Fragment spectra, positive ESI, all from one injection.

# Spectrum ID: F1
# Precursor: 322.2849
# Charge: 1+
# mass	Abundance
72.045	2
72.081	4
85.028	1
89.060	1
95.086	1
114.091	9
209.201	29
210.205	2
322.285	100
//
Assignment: Ion formula C19H36N3O+; adduct and structure open. Estimated probability 0.97. Retention 4.4 min.
Peaks:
  322.285 C19H36N3O+ (precursor)
  209.201 C13H25N2+
  114.091 C6H12NO+
  95.086 C7H11+
  72.081 C4H10N+
  72.045 C3H6NO+

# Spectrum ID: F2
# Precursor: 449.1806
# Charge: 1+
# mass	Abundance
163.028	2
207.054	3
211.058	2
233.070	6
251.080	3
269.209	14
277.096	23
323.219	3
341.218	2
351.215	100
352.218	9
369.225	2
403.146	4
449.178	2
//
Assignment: Ion C18H34NaO9S+, likely [M+Na]+ of C18H34O9S; structure open. Class: Fatty Acyls. Another ion of the same compound would help confirm this. Estimated probability 0.90. Retention 5.1 min.
Peaks:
  449.178 C18H34NaO9S+ (precursor)
  351.215 C18H32NaO5+ loss of H2O4S
  269.209 C14H30NaO3+

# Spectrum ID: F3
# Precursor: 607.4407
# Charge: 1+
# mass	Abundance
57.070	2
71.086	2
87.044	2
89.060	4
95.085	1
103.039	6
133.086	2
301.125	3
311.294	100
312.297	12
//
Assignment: Ion formula C32H63O10+; adduct and structure open. Estimated probability 0.95. Retention 8.5 min.
Peaks:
  311.294 C20H39O2+
  103.039 C4H7O3+

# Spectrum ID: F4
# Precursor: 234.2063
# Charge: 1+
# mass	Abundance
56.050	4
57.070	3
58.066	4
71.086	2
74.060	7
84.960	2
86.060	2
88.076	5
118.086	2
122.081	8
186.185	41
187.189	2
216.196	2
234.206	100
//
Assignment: Ion formula C12H28NO3+; adduct and structure open. Class: Organonitrogen compounds. Estimated probability 0.99. Retention 3.7 min.
Peaks:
  234.206 C12H28NO3+ (precursor)
  216.196 C12H26NO2+ loss of H2O
  186.185 C11H24NO+ loss of CH4O2
  122.081 C4H12NO3+
  118.086 C5H12NO2+
  88.076 C4H10NO+
  74.060 C3H8NO+
  71.086 C5H11+
  58.066 C3H8N+
  57.070 C4H9+
  56.050 C3H6N+

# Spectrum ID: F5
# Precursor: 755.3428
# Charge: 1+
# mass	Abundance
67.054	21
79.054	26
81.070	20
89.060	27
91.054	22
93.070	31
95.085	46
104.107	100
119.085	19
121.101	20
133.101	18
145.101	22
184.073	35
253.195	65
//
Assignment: Level 4: C32H55N2O18+. Retention 6.2 min.
Peaks:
  253.195 C19H25+
  184.073 C9H12O4+•
  145.101 C11H13+
  121.101 C9H13+
  119.085 C9H11+
  104.107 C5H14NO+
  95.085 C7H11+
  93.070 C7H9+
  91.054 C7H7+
  89.060 C4H9O2+
  81.070 C6H9+
  79.054 C6H7+
  67.054 C5H7+

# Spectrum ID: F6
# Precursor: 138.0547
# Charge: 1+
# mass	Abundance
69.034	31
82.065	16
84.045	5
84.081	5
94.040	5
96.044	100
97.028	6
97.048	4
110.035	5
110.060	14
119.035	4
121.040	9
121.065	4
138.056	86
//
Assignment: Ion formula C7H8NO2+; adduct and structure open. Estimated probability 1.00. Retention 0.3 min.
Peaks:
  138.056 C7H8NO2+ (precursor)
  110.060 C6H8NO+ loss of CO
  97.028 C5H5O2+ loss of C2H3N
  96.044 C5H6NO+ loss of C2H2O
  84.045 C4H6NO+ loss of C3H2O
  82.065 C5H8N+ loss of C2O2
  69.034 C4H5O+ loss of C3H3NO

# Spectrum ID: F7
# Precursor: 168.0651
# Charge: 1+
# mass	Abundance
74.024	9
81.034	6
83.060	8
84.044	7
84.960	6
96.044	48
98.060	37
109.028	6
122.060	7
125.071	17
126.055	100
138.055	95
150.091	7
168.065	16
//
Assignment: Level 3: related to the [M+H-2H2O]+ ion of N-acetylglucosamine, CC(=O)NC1C(O)OC(CO)C(O)C1O, with -H2O (-18.0106 Da). Ion formula C8H10NO3+. The scaffold is a hypothesis. Retention 0.2 min.
Peaks:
  168.065 C8H10NO3+ (precursor)
  138.055 C7H8NO2+ loss of CH2O
  126.055 C6H8NO2+ loss of C2H2O
  109.028 C6H5O2+ loss of C2H5NO
  98.060 C5H8NO+ loss of C3H2O2
  96.044 C5H6NO+ loss of C3H4O2
  84.044 C4H6NO+ loss of C4H4O2
  81.034 C5H5O+ loss of C3H5NO2

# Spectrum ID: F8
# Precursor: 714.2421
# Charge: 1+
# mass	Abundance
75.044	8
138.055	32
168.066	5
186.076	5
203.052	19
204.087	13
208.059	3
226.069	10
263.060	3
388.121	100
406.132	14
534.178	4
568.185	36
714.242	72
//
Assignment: Ion C26H45NNaO20+, likely [M+Na]+ of C26H45NO20; structure open. Class: Organooxygen compounds. Estimated probability 0.97. Retention 0.3 min.
Peaks:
  714.242 C26H45NNaO20+ (precursor)
  568.185 C20H35NNaO16+
  534.178 C20H33NNaO14+
  406.132 C14H25NNaO11+
  388.121 C14H23NNaO10+
  226.069 C8H13NNaO5+
  204.087 C8H14NO5+
  203.052 C6H12NaO6+
  186.076 C8H12NO4+
  168.066 C8H10NO3+
  138.055 C7H8NO2+
  75.044 C3H7O2+
Candidates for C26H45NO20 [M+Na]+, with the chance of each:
  beta-Galp-(1->4)-[alpha-Fucp-(1->3)]-GlcpNAc-(1->3)-Galp, CC(=O)NC1C(OC2C(O)C(O)OC(CO)C2O)OC(CO)C(OC2OC(CO)C(O)C(O)C2O)C1OC1OC(C)C(O)C(O)C1O, p=0.06
  alpha-Fucp-(1->2)-Galp-(1->3)-GlcpNAc-(1->3)-Galp, CC(=O)NC1C(OC2C(O)C(O)OC(CO)C2O)OC(CO)C(O)C1OC1OC(CO)C(O)C(O)C1OC1OC(C)C(O)C(O)C1O, p=0.04
  something else, p=0.90

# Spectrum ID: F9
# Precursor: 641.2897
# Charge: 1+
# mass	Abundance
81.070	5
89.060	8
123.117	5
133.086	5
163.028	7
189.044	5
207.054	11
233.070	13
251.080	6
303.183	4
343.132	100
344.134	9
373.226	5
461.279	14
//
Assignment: Not annotated. Retention 5.2 min.

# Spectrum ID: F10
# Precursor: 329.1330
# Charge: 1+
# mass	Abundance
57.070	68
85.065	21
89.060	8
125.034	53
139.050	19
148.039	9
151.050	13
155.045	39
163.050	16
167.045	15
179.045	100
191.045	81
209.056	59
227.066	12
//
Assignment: Ion C14H21N2O7+, likely [M+H]+ of C14H20N2O7; structure open. Estimated probability 0.98. Retention 2.4 min.
Peaks:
  227.066 C9H11N2O5+
  209.056 C9H9N2O4+
  179.045 C8H7N2O3+
  167.045 C7H7N2O3+
  163.050 C8H7N2O2+
  155.045 C6H7N2O3+
  151.050 C7H7N2O2+
  148.039 C8H6NO2+
  139.050 C6H7N2O2+
  125.034 C5H5N2O2+
  89.060 C4H9O2+
  85.065 C5H9O+
  57.070 C4H9+

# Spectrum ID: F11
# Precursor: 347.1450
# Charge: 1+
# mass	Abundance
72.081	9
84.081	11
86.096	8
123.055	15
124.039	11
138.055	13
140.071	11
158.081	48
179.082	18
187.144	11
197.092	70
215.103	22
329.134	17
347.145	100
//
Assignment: Ion C14H23N2O8+, likely [M+H]+ of C14H22N2O8; structure open. Estimated probability 0.73. Retention 0.4 min.
Peaks:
  347.145 C14H23N2O8+ (precursor)
  329.134 C14H21N2O7+ loss of H2O
  215.103 C9H15N2O4+
  197.092 C9H13N2O3+
  187.144 C9H19N2O2+
  179.082 C9H11N2O2+
  158.081 C7H12NO3+
  140.071 C7H10NO2+
  138.055 C7H8NO2+
  124.039 C6H6NO2+
  123.055 C6H7N2O+
  86.096 C5H12N+
  84.081 C5H10N+
  72.081 C4H10N+

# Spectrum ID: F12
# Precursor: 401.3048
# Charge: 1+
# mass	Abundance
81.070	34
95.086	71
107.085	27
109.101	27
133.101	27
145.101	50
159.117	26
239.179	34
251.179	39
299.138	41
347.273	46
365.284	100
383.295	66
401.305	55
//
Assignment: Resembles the [M+H]+ spectrum of Alfaxalone (CC(=O)C1CCC2C3CCC4CC(O)CCC4(C)C3C(=O)CC12C, m/z 333.2424); the precursor differs by +C5H8. Formula C26H40O3, [M+H]+. The formula is firmer than the structure. Retention 4.5 min.
Peaks:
  401.305 C26H41O3+ (precursor)
  383.295 C26H39O2+ loss of H2O
  365.284 C26H37O+ loss of 2 H2O
  347.273 C26H35+ loss of 3 H2O
  239.179 C18H23+
  159.117 C12H15+
  145.101 C11H13+
  109.101 C8H13+
  107.085 C8H11+
  95.086 C7H11+
  81.070 C6H9+

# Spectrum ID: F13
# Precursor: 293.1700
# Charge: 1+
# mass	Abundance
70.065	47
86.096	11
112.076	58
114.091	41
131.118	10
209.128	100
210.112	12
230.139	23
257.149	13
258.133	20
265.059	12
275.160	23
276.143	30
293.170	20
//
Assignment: Ion C12H25N2O6+, likely [M+H]+ of C12H24N2O6; structure open. Estimated probability 0.99. Retention 0.3 min.
Peaks:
  293.170 C12H25N2O6+ (precursor)
  276.143 C12H22NO6+ loss of NH3
  275.160 C12H23N2O5+ loss of H2O
  258.133 C12H20NO5+ loss of H2O + NH3
  257.149 C12H21N2O4+ loss of 2 H2O
  230.139 C11H20NO4+ loss of CH5NO2
  210.112 C11H16NO3+ loss of CH9NO3
  209.128 C11H17N2O2+ loss of CH8O4
  131.118 C6H15N2O+
  114.091 C6H12NO+
  112.076 C6H10NO+
  86.096 C5H12N+
  70.065 C4H8N+

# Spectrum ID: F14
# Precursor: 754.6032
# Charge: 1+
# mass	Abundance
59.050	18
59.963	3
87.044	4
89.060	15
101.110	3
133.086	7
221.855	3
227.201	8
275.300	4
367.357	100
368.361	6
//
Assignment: Ion C40H84NO11+, likely [M+NH4]+ of C40H80O11; structure open. Estimated probability 0.93. Retention 9.5 min.
Peaks:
  367.357 C24H47O2+
  227.201 C14H27O2+
  59.050 C3H7O+
Candidates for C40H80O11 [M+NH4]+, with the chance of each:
  CCCCCCCCCCCCCCCCCCCCCC(=O)OCCOCCOCCOCCOCCOCCOCCOCCOCCO (in silico), p=0.20
  something else, p=0.80

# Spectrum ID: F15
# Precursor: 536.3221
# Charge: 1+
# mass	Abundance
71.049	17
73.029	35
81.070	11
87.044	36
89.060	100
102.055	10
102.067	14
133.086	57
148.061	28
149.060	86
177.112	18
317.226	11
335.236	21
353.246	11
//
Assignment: Ion C29H46NO8+, likely [M+H]+ of C29H45NO8; structure open. Class: Steroids and steroid derivatives. Estimated probability 0.89. Retention 4.1 min.
Peaks:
  353.246 C24H33O2+
  149.060 C9H9O2+
  148.061 C5H10NO4+
  102.055 C4H8NO2+
  87.044 C4H7O2+
  81.070 C6H9+
  73.029 C3H5O2+
  71.049 C4H7O+

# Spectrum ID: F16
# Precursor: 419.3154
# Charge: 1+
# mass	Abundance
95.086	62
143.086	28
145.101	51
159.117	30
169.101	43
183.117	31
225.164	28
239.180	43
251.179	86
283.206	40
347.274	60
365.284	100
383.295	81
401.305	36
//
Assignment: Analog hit: a known compound | CC(CCC(O)CCO)C1CCC2C3C(O)CC4CC(O)CCC4(C)C3CC(O)C12C | [M+H-H2O]+ | delta -2.0157 | -H2. That gives C26H43O4+. The link is tentative. Retention 4.5 min.
Peaks:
  383.295 C26H39O2+ loss of 2 H2O
  365.284 C26H37O+ loss of 3 H2O
  347.274 C26H35+ loss of H8O4
  225.164 C17H21+
  183.117 C14H15+
  169.101 C13H13+
  159.117 C12H15+
  145.101 C11H13+
  143.086 C11H11+
  95.086 C7H11+

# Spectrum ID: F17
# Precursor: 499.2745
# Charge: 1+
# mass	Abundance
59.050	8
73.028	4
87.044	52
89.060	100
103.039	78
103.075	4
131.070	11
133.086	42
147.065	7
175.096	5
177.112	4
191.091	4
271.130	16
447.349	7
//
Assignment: Ion C22H43O12+, likely [M+H]+ of C22H42O12; structure open. Estimated probability 0.84. Retention 2.8 min.
Peaks:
  191.091 C8H15O5+
  177.112 C8H17O4+
  175.096 C8H15O4+
  147.065 C6H11O4+
  131.070 C6H11O3+
  103.075 C5H11O2+
  103.039 C4H7O3+
  89.060 C4H9O2+
  87.044 C4H7O2+
  73.028 C3H5O2+
  59.050 C3H7O+
Candidates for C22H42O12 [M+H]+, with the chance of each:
  O=C1COCCOCCOCCOCCOCCOCCOCCOCCOCCOCCO1 (in silico), p=0.15
  CC(C)(C)OC(=O)COCCOCCOCCOCCOCCOCCOCCOCC(=O)O, p=0.07
  something else, p=0.78

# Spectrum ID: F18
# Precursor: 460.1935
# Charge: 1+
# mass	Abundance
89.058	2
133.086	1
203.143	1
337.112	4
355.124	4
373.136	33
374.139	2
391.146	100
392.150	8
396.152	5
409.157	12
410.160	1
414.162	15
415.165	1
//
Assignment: No annotation. Retention 5.1 min.

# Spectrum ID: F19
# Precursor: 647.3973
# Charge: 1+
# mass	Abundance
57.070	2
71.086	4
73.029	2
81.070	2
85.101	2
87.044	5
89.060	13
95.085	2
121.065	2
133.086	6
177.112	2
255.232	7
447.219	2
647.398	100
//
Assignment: Ion C31H60NaO12+, likely [M+Na]+ of C31H60O12; structure open. Class: Carboxylic acids and derivatives. Another ion of the same compound would help confirm this. Estimated probability 0.90. Retention 7.0 min.
Peaks:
  647.398 C31H60NaO12+ (precursor)
  447.219 C19H36NaO10+
  255.232 C16H31O2+
  177.112 C8H17O4+
  121.065 C8H9O+
  95.085 C7H11+
  89.060 C4H9O2+
  87.044 C4H7O2+
  85.101 C6H13+
  81.070 C6H9+
  73.029 C3H5O2+
  71.086 C5H11+
  57.070 C4H9+

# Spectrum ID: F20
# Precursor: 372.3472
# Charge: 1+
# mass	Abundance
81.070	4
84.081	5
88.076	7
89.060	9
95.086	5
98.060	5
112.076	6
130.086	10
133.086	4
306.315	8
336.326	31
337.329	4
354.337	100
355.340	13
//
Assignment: Ion C22H46NO3+, likely [M+H]+ of C22H45NO3; structure open. Estimated probability 0.98. Retention 7.4 min.
Peaks:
  354.337 C22H44NO2+ loss of H2O
  336.326 C22H42NO+ loss of 2 H2O
  306.315 C21H40N+ loss of CH6O3
  130.086 C6H12NO2+
  112.076 C6H10NO+
  98.060 C5H8NO+
  95.086 C7H11+
  88.076 C4H10NO+
  84.081 C5H10N+
  81.070 C6H9+

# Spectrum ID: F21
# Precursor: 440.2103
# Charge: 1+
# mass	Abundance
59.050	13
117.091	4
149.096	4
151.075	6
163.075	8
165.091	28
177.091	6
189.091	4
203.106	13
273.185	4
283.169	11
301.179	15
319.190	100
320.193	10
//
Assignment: Ion formula C22H34NO6S+; adduct and structure open. Estimated probability 0.92. Retention 4.2 min.
Peaks:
  319.190 C19H27O4+
  301.179 C19H25O3+
  283.169 C19H23O2+
  273.185 C18H25O2+
  203.106 C13H15O2+
  189.091 C12H13O2+
  177.091 C11H13O2+
  165.091 C10H13O2+
  163.075 C10H11O2+
  151.075 C9H11O2+
  149.096 C10H13O+
  117.091 C6H13O2+
  59.050 C3H7O+

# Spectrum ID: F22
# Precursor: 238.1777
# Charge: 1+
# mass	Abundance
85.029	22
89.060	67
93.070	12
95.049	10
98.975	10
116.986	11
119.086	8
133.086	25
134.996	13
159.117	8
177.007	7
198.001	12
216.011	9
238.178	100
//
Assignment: Ion C12H25NNaO2+, likely [M+Na]+ of C12H25NO2; structure open. Another ion of the same compound would help confirm this. Estimated probability 0.90. Retention 4.7 min.
Peaks:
  238.178 C12H25NNaO2+ (precursor)
  119.086 C9H11+
  95.049 C6H7O+
  93.070 C7H9+
  85.029 C4H5O2+

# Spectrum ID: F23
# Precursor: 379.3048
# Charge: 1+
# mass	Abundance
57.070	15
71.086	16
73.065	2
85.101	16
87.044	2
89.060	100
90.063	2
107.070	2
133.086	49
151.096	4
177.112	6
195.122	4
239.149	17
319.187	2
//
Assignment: Ion formula C20H43O6+; adduct and structure open. Class: Organooxygen compounds. Estimated probability 1.00. Retention 6.1 min.
Peaks:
  239.149 C10H23O6+
  195.122 C8H19O5+
  177.112 C8H17O4+
  151.096 C6H15O4+
  89.060 C4H9O2+
  85.101 C6H13+
  71.086 C5H11+
  57.070 C4H9+

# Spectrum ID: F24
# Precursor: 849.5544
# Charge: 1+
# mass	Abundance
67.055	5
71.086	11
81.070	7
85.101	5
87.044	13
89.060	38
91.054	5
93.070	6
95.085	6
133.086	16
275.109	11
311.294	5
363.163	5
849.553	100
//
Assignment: Ion C42H82NaO15+, likely [M+Na]+ of C42H82O15; structure open. Estimated probability 0.91. Retention 8.4 min.
Peaks:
  849.553 C42H82NaO15+ (precursor)
  363.163 C14H28NaO9+
  311.294 C20H39O2+
  275.109 C10H20NaO7+
  95.085 C7H11+
  93.070 C7H9+
  91.054 C7H7+
  89.060 C4H9O2+
  87.044 C4H7O2+
  85.101 C6H13+
  81.070 C6H9+
  71.086 C5H11+
  67.055 C5H7+
Candidates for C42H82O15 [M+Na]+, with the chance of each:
  CCCCCCCCCCCCCCCCCC(=O)OCCOCCOCCOCCOCCOCCOCCOCCOCCOCCOCCOCC(=O)O, p=0.49
  something else, p=0.51

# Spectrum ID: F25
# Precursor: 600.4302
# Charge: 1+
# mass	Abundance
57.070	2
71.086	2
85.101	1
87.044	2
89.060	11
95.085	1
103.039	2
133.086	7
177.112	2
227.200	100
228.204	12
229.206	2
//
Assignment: Ion C29H62NO11+, likely [M+NH4]+ of C29H58O11; structure open. Estimated probability 0.98. Retention 6.6 min.
Peaks:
  227.200 C14H27O2+
  89.060 C4H9O2+
Candidates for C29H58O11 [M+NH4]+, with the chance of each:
  CCCCCCCCCCCC(=O)OCCOCCOCCOCCOCC(O)COCCOCCOCCO (in silico), p=0.05
  CCCCCCCCCCCC(=O)OCCOCC(O)COCCOCCOCCOCCOCCOCCO (in silico), p=0.04
  CCCCCCCCCCCC(=O)OCCOCCOCCOCCOCCOCCOCCOCC(O)CO (in silico), p=0.03
  CCCCCCCCCCCC(=O)OCCOCCOCCOCC(O)COCCOCCOCCOCCO (in silico), p=0.03
  something else, p=0.85

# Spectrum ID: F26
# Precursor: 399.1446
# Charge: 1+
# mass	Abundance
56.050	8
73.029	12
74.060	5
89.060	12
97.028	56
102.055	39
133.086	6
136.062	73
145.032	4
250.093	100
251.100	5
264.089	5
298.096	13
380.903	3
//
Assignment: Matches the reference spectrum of S-adenosyl-L-methionine. Formula C15H22N6O5S, ion [M+H]+, structure C[S+](CCC(N)C(=O)[O-])CC1OC(n2cnc3c(N)ncnc32)C(O)C1O. Belongs to 5-deoxyribonucleosides. Retention 0.5 min.
Peaks:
  298.096 C11H16N5O3S+
  250.093 C10H12N5O3+ (piece *CC1OC(n2cnc3c(N)ncnc32)C(O)C1O)
  145.032 C6H9O2S+
  136.062 C5H6N5+ protonated adenine
  102.055 C4H8NO2+
  97.028 C5H5O2+
  74.060 C3H8NO+
  56.050 C3H6N+

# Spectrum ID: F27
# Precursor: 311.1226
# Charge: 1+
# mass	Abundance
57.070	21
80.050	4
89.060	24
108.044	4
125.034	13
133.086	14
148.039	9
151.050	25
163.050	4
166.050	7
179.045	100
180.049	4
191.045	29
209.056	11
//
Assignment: Ion formula C14H19N2O6+; adduct and structure open. Estimated probability 0.95. Retention 2.6 min.
Peaks:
  209.056 C9H9N2O4+
  191.045 C9H7N2O3+
  179.045 C8H7N2O3+
  166.050 C8H8NO3+
  163.050 C8H7N2O2+
  151.050 C7H7N2O2+
  148.039 C8H6NO2+
  125.034 C5H5N2O2+
  108.044 C6H6NO+
  89.060 C4H9O2+
  80.050 C5H6N+
  57.070 C4H9+

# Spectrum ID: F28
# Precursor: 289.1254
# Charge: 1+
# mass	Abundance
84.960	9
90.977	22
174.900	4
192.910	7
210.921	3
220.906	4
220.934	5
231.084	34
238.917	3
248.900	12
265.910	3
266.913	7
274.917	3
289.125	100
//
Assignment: No confident match or formula. Retention 1.3 min.

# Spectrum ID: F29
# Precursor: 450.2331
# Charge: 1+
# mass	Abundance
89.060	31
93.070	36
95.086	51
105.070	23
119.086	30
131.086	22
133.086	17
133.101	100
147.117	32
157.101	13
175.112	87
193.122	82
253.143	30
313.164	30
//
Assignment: Ion C20H36NO10+, likely [M+NH4]+ of C20H32O10; structure open. Estimated probability 0.98. Retention 4.5 min.
Peaks:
  313.164 C16H25O6+
  253.143 C14H21O4+
  193.122 C12H17O2+
  175.112 C12H15O+
  157.101 C12H13+
  147.117 C11H15+
  131.086 C10H11+
  119.086 C9H11+
  105.070 C8H9+
  95.086 C7H11+
  93.070 C7H9+
  89.060 C4H9O2+

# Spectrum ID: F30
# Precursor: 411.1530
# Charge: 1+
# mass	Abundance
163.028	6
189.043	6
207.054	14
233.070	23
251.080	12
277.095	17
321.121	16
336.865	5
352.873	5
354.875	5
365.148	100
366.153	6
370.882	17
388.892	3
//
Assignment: No annotation. Retention 1.9 min.

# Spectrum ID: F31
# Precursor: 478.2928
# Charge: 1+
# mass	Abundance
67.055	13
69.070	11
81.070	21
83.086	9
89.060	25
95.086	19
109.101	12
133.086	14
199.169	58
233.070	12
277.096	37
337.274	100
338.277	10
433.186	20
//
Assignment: Fragments are those of a lysophosphatidylethanolamine. Mass fits LPE 18:2, C23H44NO7P, as [M+H]+. Retention 5.8 min.
Peaks:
  337.274 C21H37O3+
  199.169 C12H23O2+
  109.101 C8H13+
  95.086 C7H11+
  89.060 C4H9O2+
  83.086 C6H11+
  81.070 C6H9+
  69.070 C5H9+
  67.055 C5H7+

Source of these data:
Organism: Homo sapiens
Acquired on: Q Exactive
Study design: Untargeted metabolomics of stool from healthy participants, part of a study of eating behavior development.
Clinical group: healthy
Method: C18 RP-UHPLC, Q Exactive, positive mode
Material: stool
Extract: ethanol-water (9:1)
Project: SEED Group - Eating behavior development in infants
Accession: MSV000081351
